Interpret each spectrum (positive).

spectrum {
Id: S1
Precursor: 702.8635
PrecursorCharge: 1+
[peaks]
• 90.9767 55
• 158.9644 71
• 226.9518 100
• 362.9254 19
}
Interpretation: Unassigned. Eluted at 5.3 min.

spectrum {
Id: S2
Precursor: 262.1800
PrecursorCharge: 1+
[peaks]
• 58.0657 24 C3H8N+
• 62.9932 5
• 237.9135 6
• 262.1801 100 precursor
}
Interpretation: Ion formula C16H24NO2+; adduct and structure open. (p = 0.94). Eluted at 5.5 min.
Ranked candidates for C16H25NO3 [M+H-H2O]+: Axomadol, COc1cccc(C2(O)CC(O)CCC2CN(C)C)c1, p=0.30; other, p=0.70

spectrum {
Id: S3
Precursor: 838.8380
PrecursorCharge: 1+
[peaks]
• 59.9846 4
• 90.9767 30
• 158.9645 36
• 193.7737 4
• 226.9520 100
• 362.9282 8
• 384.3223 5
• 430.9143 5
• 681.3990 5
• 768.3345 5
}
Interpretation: No annotation. Eluted at 5.5 min.

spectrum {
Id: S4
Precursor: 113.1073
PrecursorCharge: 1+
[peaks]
• 58.0658 4 C3H8N+ loss of C3H5N
• 69.0452 13 C3H5N2+ loss of C3H8
• 70.0655 68 C4H8N+ loss of C2H5N
• 72.0811 9 C4H10N+ loss of C2H3N
• 79.0545 4
• 83.0607 13 C4H7N2+ loss of C2H6
• 96.0809 100 C6H10N+ loss of NH3
• 113.1075 46 precursor
}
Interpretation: C6H13N2+; most likely C6H12N2 as [M+H]+. No structure assigned. (p = 0.96). Eluted at 5.6 min.
Ranked candidates for C6H12N2 [M+H]+: 2,4,5-trimethyl-2,3-dihydro-1H-imidazole, CC1=C(C)NC(C)N1, p=0.06; 5,6-dimethyl-1,2,3,6-tetrahydropyrazine, CC1=NCCNC1C, p=0.06; other, p=0.88

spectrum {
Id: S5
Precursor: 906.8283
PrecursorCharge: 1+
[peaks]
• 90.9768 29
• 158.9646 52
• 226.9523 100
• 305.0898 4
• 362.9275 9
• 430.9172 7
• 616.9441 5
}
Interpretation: Not annotated. Eluted at 5.7 min.

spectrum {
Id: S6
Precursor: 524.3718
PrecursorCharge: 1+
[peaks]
• 86.0966 15 C5H12N+
• 104.1072 71 C5H14NO+
• 184.0735 100 C5H15NO4P+
• 524.3709 8 precursor
}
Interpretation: lysophosphatidylcholine; LPC 18:0; C26H54NO7P; [M+H]+. Branching and the place of the chain on the backbone are not determined. Eluted at 5.7 min.

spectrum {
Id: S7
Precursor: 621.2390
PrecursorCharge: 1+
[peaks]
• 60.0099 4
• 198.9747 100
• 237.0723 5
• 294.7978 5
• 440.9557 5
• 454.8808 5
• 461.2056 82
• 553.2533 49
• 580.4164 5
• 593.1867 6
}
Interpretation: Not annotated. Eluted at 5.8 min.

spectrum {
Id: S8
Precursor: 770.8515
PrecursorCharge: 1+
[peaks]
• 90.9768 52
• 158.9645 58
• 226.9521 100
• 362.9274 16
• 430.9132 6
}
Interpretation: Unassigned. Eluted at 5.8 min.

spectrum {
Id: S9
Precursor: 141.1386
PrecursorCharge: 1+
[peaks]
• 58.0657 6 C3H8N+ loss of C5H9N
• 59.0609 14 C2H7N2+ loss of C6H10
• 70.0655 100 C4H8N+ loss of C4H9N
• 72.0812 38 C4H10N+ loss of C4H7N
• 82.0654 4 C5H8N+ loss of C3H9N
• 96.0809 33 C6H10N+ loss of C2H7N
• 98.0966 67 C6H12N+ loss of C2H5N
• 99.0918 15 C5H11N2+ loss of C3H6
• 101.0711 6
• 124.1123 36 C8H14N+ loss of NH3
• 141.1388 69 precursor
}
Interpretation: C8H17N2+; most likely C8H16N2 as [M+H]+. No structure assigned. (p = 0.72). Eluted at 5.8 min.

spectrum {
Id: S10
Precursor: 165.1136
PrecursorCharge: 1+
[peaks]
• 59.0609 6 C2H7N2+
• 66.0343 5 C4H4N+ loss of C4H9N3
• 83.0607 44 C4H7N2+ loss of C4H6N2
• 107.0606 66 C6H7N2+ loss of C2H6N2
• 124.0872 50 C6H10N3+ loss of C2H3N
• 125.0712 6
• 125.0824 9 C5H9N4+ loss of C3H4
• 148.0872 100 C8H10N3+ loss of NH3
• 165.1138 79 precursor
}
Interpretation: Ion formula C8H13N4+; adduct and structure open. (p = 1.00). Eluted at 5.8 min.

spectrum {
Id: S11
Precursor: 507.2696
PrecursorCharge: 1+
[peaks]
• 57.0705 14 C4H9+
• 71.0860 9 C5H11+
• 90.9767 8
• 176.9927 49 C3H7NaO5P+
• 195.0033 100 C3H9NaO6P+
• 313.2734 61 C19H37O3+
• 415.2220 17 C19H37NaO6P+ loss of C3H8O3
• 463.2701 7
• 507.2704 72 precursor
}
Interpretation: Lipid LPG 16:0 (C22H45O9P, [M+Na]+); chains and positions are not fixed. (p = 0.91). Eluted at 5.8 min.

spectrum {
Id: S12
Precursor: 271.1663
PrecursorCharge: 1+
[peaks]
• 123.0919 2 C7H11N2+
• 124.0872 28 C6H10N3+
• 135.0032 8
• 148.0871 26 C8H10N3+
• 172.0877 2 C10H10N3+ loss of C4H9N3
• 184.8893 5
• 189.1135 19 C10H13N4+ loss of C4H6N2
• 213.1136 3 C12H13N4+ loss of C2H6N2
• 230.1405 17 C12H16N5+ loss of C2H3N
• 231.1245 1
• 254.1403 5 C14H16N5+ loss of NH3
• 271.1667 100 precursor
}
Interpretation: Tentative composition C14H19N6+. (p = 0.58). Eluted at 5.9 min.

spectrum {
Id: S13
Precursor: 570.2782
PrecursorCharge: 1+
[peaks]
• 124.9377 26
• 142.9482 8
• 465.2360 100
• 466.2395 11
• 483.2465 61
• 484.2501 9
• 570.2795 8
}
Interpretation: Not annotated. Eluted at 5.9 min.

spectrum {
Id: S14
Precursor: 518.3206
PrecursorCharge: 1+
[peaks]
• 86.0967 15 C5H12N+
• 104.1071 100 C5H14NO+
• 146.9818 19 C2H5NaO4P+
• 313.2733 11 C19H37O3+
• 459.2489 49 C21H41NaO7P+ loss of C3H9N
• 460.2527 4
• 518.3248 9 precursor
}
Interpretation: C24H50NO7P, seen as [M+Na]+: LPC 16:0. The spectrum gives chain length, not branching or attachment site. Belongs to lysophosphatidylcholine. Eluted at 5.9 min.

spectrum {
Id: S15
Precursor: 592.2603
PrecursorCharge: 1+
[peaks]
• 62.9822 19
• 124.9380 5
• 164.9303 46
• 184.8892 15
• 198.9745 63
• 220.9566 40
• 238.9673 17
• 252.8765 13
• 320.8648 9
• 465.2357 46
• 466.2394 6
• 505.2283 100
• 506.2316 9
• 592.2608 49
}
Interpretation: No annotation. Eluted at 5.9 min.

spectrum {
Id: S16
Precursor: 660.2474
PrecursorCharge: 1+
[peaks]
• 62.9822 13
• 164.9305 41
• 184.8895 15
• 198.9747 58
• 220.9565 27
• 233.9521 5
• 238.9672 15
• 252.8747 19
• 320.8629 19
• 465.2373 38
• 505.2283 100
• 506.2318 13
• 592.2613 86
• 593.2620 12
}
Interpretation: No confident match or formula. Eluted at 5.9 min.

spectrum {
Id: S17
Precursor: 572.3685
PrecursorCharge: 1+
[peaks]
• 86.0966 15 C5H12N+
• 104.1071 100 C5H14NO+
• 124.9378 14
• 146.9819 14 C2H5NaO4P+
• 313.2735 4 C19H37O3+
• 367.3215 4 C23H43O3+
• 465.2365 7
• 466.2388 30
• 467.2426 15
• 484.2498 15
• 485.2514 10
• 513.2963 32 C25H47NaO7P+ loss of C3H9N
• 514.2986 5
• 572.3644 8 precursor
}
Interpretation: C28H56NNaO7P+; most likely C28H56NO7P as [M+Na]+. No structure assigned. Likely class: Glycerophospholipids. (p = 0.94). Eluted at 5.9 min.

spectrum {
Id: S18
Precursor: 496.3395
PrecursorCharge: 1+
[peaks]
• 86.0965 15 C5H12N+
• 90.9767 7
• 104.1071 74 C5H14NO+
• 125.0001 8 C2H6O4P+
• 184.0737 100 C5H15NO4P+
• 496.3415 15 precursor
}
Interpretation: Fragments are those of a lysophosphatidylcholine. Mass fits LPC 16:0, C24H50NO7P, as [M+H]+. Branching and the place of the chain on the backbone are not determined. Eluted at 5.9 min.

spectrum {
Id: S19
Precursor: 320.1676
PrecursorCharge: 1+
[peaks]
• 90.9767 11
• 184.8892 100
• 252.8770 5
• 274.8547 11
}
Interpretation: No annotation. Eluted at 6.0 min.

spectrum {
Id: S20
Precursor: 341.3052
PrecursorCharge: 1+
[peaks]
• 55.0549 4 C4H7+
• 57.0339 6 C3H5O+
• 57.0704 40 C4H9+
• 67.0545 8 C5H7+
• 69.0706 5 C5H9+
• 71.0860 33 C5H11+
• 81.0701 6 C6H9+
• 85.1013 17 C6H13+
• 95.0855 10 C7H11+
• 97.1011 5 C7H13+
• 195.0682 4
• 295.8943 5
• 341.3059 100 precursor
}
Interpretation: Ion formula C21H41O3+; adduct and structure open. Likely class: Glycerolipids. (p = 1.00). Eluted at 6.0 min.

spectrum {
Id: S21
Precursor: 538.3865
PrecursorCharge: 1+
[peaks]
• 86.0966 20 C5H12N+
• 104.1071 83 C5H14NO+
• 125.0000 9 C2H6O4P+
• 184.0736 100 C5H15NO4P+
• 538.3869 15 precursor
}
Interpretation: [M+H]+ of LPC 19:0, C27H56NO7P (rule-based lipid annotation). Eluted at 6.0 min.

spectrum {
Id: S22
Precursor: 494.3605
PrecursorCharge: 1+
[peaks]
• 84.0808 7
• 90.9768 13
• 155.0109 8 C3H8O5P+
• 322.3471 100 C22H44N+
• 323.3507 16
• 340.3583 42 C22H46NO+
• 350.1376 4
• 420.3198 4
• 476.3514 22 C25H51NO5P+ loss of H2O
• 494.3594 24 precursor
}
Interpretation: C25H52NO6P, [M+H]+: LPE O-20:1 or an isomer (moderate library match). (ether lysophosphatidylethanolamine). Eluted at 6.0 min.

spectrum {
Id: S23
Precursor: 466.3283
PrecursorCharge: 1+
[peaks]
• 60.0085 4 CH2NO2+
• 84.0805 6 C5H10N+
• 90.9767 11
• 98.9845 7 H4O4P+
• 155.0109 13 C3H8O5P+
• 171.0427 6 C4H12O5P+
• 183.0417 12 C5H12O5P+
• 294.3156 100 C20H40N+
• 295.3176 7
• 312.3256 42 C20H42NO+
• 374.0969 6
• 448.3195 20 C23H47NO5P+ loss of H2O
• 466.3291 27 precursor
}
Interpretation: C23H49NO6P+; most likely C23H48NO6P as [M+H]+. No structure assigned. Likely class: Glycerophospholipids. (p = 0.95). Eluted at 6.0 min.
Ranked candidates for C23H48NO6P [M+H]+: CCCCCCCCC=CCCCCCCCCNCCOP(=O)(O)OCC(O)CO (in silico), p=0.09; other, p=0.91

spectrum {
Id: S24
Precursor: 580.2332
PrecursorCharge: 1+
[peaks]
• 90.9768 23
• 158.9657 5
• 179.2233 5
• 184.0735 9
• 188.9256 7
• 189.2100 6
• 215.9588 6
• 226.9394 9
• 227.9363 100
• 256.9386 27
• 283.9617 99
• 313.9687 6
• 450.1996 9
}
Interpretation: No confident match or formula. Eluted at 6.1 min.

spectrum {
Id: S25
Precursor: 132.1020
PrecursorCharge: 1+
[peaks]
• 69.0703 4 C5H9+ loss of CH5NO2
• 72.9374 23
• 86.0966 100 C5H12N+ loss of CH2O2
• 90.9478 12
• 99.0033 7
• 113.9638 14
• 122.0193 14
}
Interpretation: C6H14NO2+; most likely C6H13NO2 as [M+H]+. No structure assigned. Likely class: Carboxylic acids and derivatives. (p = 0.99). Eluted at 7.6 min.
Ranked candidates for C6H13NO2 [M+H]+: Leucine, CC(C)CC(N)C(=O)O, p=0.29; Isoleucine, CCC(C)C(N)C(=O)O, p=0.12; Norleucine, CCCCC(N)C(=O)O, p=0.05; other, p=0.54

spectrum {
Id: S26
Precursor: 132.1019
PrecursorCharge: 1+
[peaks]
• 72.9375 16
• 86.0966 100 C5H12N+ loss of CH2O2
• 90.9478 8
• 99.0033 6
• 113.9638 11
• 122.0193 14
}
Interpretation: C6H14NO2+; most likely C6H13NO2 as [M+H]+. No structure assigned. Likely class: Carboxylic acids and derivatives. (p = 0.99). Eluted at 8.6 min.
Ranked candidates for C6H13NO2 [M+H]+: Leucine, CC(C)CC(N)C(=O)O, p=0.29; Isoleucine, CCC(C)C(N)C(=O)O, p=0.12; Norleucine, CCCCC(N)C(=O)O, p=0.05; other, p=0.54
